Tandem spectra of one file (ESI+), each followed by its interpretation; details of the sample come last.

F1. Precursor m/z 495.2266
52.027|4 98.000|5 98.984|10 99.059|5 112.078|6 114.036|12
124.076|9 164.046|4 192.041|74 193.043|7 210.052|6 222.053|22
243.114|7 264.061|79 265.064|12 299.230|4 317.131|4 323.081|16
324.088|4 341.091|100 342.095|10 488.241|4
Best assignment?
Ion formula C21H40N2O7PS+; adduct and structure open. Another ion of the same compound would help confirm this. Estimated probability 0.92. RT 619 s. CE 15.
Peak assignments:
- 341.091 = C11H22N2O6PS+ (loss of C10H18O)
- 323.081 = C11H20N2O5PS+ (loss of C10H20O2)
- 299.230 = C16H31N2O3+ (loss of C5H9O4PS)
- 192.041 = C6H11NO4P+
- 124.076 = C7H10NO+
- 114.036 = C5H8NS+
- 98.984 = H4O4P+

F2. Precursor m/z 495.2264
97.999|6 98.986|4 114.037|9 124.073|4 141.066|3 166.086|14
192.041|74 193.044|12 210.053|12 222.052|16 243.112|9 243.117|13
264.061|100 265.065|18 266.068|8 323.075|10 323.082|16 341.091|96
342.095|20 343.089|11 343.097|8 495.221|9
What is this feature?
Ion formula C21H40N2O7PS+; adduct and structure open. Another ion of the same compound would help confirm this. Estimated probability 0.93. RT 614 s. CE 15.
Peak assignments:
- 341.091 = C11H22N2O6PS+ (loss of C10H18O)
- 323.082 = C11H20N2O5PS+ (loss of C10H20O2)
- 192.041 = C6H11NO4P+
- 166.086 = C9H12NO2+
- 114.037 = C5H8NS+

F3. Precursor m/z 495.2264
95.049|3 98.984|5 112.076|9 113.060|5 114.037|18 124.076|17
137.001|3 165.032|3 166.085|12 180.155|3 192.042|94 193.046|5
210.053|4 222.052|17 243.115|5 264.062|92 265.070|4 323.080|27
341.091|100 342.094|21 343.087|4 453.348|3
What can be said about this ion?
Ion formula C21H40N2O7PS+; adduct and structure open. Another ion of the same compound would help confirm this. Estimated probability 0.92. RT 613 s. CE 15.
Peak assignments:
- 341.091 = C11H22N2O6PS+ (loss of C10H18O)
- 323.080 = C11H20N2O5PS+ (loss of C10H20O2)
- 166.085 = C9H12NO2+
- 124.076 = C7H10NO+
- 114.037 = C5H8NS+
- 113.060 = C6H9O2+
- 112.076 = C6H10NO+
- 98.984 = H4O4P+

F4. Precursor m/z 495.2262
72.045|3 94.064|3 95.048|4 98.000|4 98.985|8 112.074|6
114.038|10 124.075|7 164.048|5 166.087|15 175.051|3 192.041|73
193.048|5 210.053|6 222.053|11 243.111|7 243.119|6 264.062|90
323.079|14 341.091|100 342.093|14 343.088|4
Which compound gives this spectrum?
Ion formula C21H40N2O7PS+; adduct and structure open. Another ion of the same compound would help confirm this. Estimated probability 0.93. RT 615 s. CE 15.
Peak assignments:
- 341.091 = C11H22N2O6PS+ (loss of C10H18O)
- 323.079 = C11H20N2O5PS+ (loss of C10H20O2)
- 193.048 = C10H9O4+
- 192.041 = C6H11NO4P+
- 124.075 = C7H10NO+
- 114.038 = C5H8NS+
- 112.074 = C6H10NO+
- 98.985 = H4O4P+
- 95.048 = C6H7O+

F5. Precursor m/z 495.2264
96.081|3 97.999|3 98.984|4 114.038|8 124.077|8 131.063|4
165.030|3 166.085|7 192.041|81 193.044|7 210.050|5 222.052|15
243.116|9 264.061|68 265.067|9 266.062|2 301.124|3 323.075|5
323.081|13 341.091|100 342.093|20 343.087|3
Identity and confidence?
Ion formula C21H40N2O7PS+; adduct and structure open. Another ion of the same compound would help confirm this. Estimated probability 0.92. RT 618 s. CE 15.
Peak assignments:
- 341.091 = C11H22N2O6PS+ (loss of C10H18O)
- 323.081 = C11H20N2O5PS+ (loss of C10H20O2)
- 166.085 = C9H12NO2+
- 124.077 = C7H10NO+
- 114.038 = C5H8NS+
- 98.984 = H4O4P+

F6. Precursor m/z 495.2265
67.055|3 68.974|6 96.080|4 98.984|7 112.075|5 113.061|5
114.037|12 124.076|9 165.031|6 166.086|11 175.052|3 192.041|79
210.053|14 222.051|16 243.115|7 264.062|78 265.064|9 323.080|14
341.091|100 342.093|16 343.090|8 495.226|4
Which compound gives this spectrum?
Ion formula C21H40N2O7PS+; adduct and structure open. Another ion of the same compound would help confirm this. Estimated probability 0.91. RT 604 s. CE 15.
Peak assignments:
- 495.226 = C21H40N2O7PS+ (precursor)
- 341.091 = C11H22N2O6PS+ (loss of C10H18O)
- 323.080 = C11H20N2O5PS+ (loss of C10H20O2)
- 166.086 = C9H12NO2+
- 124.076 = C7H10NO+
- 114.037 = C5H8NS+
- 113.061 = C6H9O2+
- 112.075 = C6H10NO+
- 98.984 = H4O4P+

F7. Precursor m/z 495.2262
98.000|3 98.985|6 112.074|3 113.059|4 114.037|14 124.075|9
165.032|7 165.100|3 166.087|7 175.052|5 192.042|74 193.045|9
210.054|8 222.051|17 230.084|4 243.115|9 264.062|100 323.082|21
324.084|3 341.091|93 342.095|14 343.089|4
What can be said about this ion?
Ion formula C21H40N2O7PS+; adduct and structure open. Another ion of the same compound would help confirm this. Estimated probability 0.91. RT 616 s. CE 15.
Peak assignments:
- 341.091 = C11H22N2O6PS+ (loss of C10H18O)
- 323.082 = C11H20N2O5PS+ (loss of C10H20O2)
- 166.087 = C9H12NO2+
- 124.075 = C7H10NO+
- 114.037 = C5H8NS+
- 113.059 = C6H9O2+
- 98.985 = H4O4P+

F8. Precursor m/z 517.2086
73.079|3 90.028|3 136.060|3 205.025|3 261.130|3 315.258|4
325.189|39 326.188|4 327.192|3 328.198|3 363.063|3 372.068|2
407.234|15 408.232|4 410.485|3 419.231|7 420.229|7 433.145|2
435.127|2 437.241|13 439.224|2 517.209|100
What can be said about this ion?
Ion formula C21H39N2NaO7PS+; adduct and structure open. Another ion of the same compound would help confirm this. Estimated probability 0.92. RT 614 s. CE 15.
Peak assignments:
- 517.209 = C21H39N2NaO7PS+ (precursor)
- 435.127 = C15H29N2NaO7PS+ (loss of C6H10)
- 419.231 = C21H36N2NaO3S+ (loss of H3PO4)
- 328.198 = C15H32NNaO3P+ (loss of C6H7NO4S)
- 136.060 = C4H10NO4+

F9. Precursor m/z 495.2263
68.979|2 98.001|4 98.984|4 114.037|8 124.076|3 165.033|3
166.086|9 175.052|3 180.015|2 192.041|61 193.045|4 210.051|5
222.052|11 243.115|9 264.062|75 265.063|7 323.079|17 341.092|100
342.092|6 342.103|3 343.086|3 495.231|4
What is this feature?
Ion formula C21H40N2O7PS+; adduct and structure open. Another ion of the same compound would help confirm this. Estimated probability 0.92. RT 606 s. CE 15.
Peak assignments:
- 495.231 = C21H40N2O7PS+ (precursor)
- 341.092 = C11H22N2O6PS+ (loss of C10H18O)
- 323.079 = C11H20N2O5PS+ (loss of C10H20O2)
- 166.086 = C9H12NO2+
- 114.037 = C5H8NS+

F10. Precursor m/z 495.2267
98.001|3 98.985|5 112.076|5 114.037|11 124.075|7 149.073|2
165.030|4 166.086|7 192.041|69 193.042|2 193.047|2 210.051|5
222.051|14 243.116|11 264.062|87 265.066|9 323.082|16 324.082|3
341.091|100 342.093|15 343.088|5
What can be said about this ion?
Ion formula C21H40N2O7PS+; adduct and structure open. Another ion of the same compound would help confirm this. Estimated probability 0.91. RT 601 s. CE 15.
Peak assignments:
- 341.091 = C11H22N2O6PS+ (loss of C10H18O)
- 323.082 = C11H20N2O5PS+ (loss of C10H20O2)
- 166.086 = C9H12NO2+
- 124.075 = C7H10NO+
- 114.037 = C5H8NS+
- 112.076 = C6H10NO+
- 98.985 = H4O4P+

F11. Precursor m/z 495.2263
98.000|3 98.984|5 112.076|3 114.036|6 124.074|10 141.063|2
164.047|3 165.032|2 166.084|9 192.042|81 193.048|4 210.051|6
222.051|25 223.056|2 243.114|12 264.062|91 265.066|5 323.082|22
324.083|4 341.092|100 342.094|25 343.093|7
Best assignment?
Ion formula C21H40N2O7PS+; adduct and structure open. Another ion of the same compound would help confirm this. Estimated probability 0.91. RT 607 s. CE 15.
Peak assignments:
- 343.093 = C12H24O7PS+ (loss of C9H16N2)
- 341.092 = C11H22N2O6PS+ (loss of C10H18O)
- 323.082 = C11H20N2O5PS+ (loss of C10H20O2)
- 193.048 = C10H9O4+
- 166.084 = C9H12NO2+
- 124.074 = C7H10NO+
- 114.036 = C5H8NS+
- 98.984 = H4O4P+

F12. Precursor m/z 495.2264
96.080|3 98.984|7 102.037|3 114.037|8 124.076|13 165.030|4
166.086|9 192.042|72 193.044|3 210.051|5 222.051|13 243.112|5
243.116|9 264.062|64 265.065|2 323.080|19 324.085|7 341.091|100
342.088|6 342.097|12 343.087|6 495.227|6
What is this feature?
Ion formula C21H40N2O7PS+; adduct and structure open. Another ion of the same compound would help confirm this. Estimated probability 0.92. RT 617 s. CE 15.
Peak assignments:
- 495.227 = C21H40N2O7PS+ (precursor)
- 341.091 = C11H22N2O6PS+ (loss of C10H18O)
- 323.080 = C11H20N2O5PS+ (loss of C10H20O2)
- 166.086 = C9H12NO2+
- 124.076 = C7H10NO+
- 114.037 = C5H8NS+
- 98.984 = H4O4P+

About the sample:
Instrument: Waters SYNAPT G2-S
